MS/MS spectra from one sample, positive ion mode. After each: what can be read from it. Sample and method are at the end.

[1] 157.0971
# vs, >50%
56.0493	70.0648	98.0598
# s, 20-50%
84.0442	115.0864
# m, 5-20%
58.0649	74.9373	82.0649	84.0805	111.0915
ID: Fragments: 115.0864 C5H11N2O+, 111.0915 C6H11N2+, 98.0598 C5H8NO+, 84.0442 C4H6NO+, 70.0648 C4H8N+, 56.0493 C3H6N+. Likely formula C7H12N2O2 ([M+H]+, ion C7H13N2O2+). RT = 1.1 min

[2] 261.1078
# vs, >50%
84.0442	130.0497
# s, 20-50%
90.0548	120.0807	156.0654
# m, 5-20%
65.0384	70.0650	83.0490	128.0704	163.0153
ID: Fragment formulas: 130.0497 C5H8NO3+, 84.0442 C4H6NO+. Likely formula C10H16N2O6 ([M+H]+, ion C10H17N2O6+). RT = 1.0 min.
Chance of each structure for C10H16N2O6 [M+H]+: CC(=O)NC(CCC(=O)NC(C)C(=O)O)C(=O)O (in silico), p=0.18; none of these, p=0.82

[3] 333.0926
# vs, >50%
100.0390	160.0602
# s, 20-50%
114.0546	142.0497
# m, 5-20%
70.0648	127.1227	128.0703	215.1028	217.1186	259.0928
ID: Fragment formulas: 160.0602 C6H10NO4+, 142.0497 C6H8NO3+, 114.0546 C5H8NO2+, 100.0390 C4H6NO2+. Likely formula C12H16N2O9 ([M+H]+, ion C12H17N2O9+). RT = 1.1 min.
Chance of each structure for C12H16N2O9 [M+H]+: O=C(O)CC(C(=O)O)N1CCN(C(CC(=O)O)C(=O)O)C(=O)C1 (in silico), p=0.20; none of these, p=0.80

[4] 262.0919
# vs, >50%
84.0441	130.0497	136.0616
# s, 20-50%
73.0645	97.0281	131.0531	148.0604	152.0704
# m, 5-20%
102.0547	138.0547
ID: Assigned ions: 152.0704 C8H10NO2+, 130.0497 C5H8NO3+, 84.0441 C4H6NO+, 73.0645 C4H9O+. Likely formula C10H15NO7 ([M+H]+, ion C10H16NO7+). RT = 1.0 min

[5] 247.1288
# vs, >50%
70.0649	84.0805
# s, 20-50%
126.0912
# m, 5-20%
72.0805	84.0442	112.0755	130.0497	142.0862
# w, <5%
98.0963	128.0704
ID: Fragment formulas: 126.0912 C7H12NO+, 84.0805 C5H10N+, 70.0649 C4H8N+. Likely formula C10H18N2O5 ([M+H]+, ion C10H19N2O5+). RT = 1.1 min

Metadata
Species: Amycolatopsis japonicum
Mass spectrometer: Orbitrap ID-X
Preparation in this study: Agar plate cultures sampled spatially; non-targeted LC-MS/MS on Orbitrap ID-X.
Setting: agar plate
Data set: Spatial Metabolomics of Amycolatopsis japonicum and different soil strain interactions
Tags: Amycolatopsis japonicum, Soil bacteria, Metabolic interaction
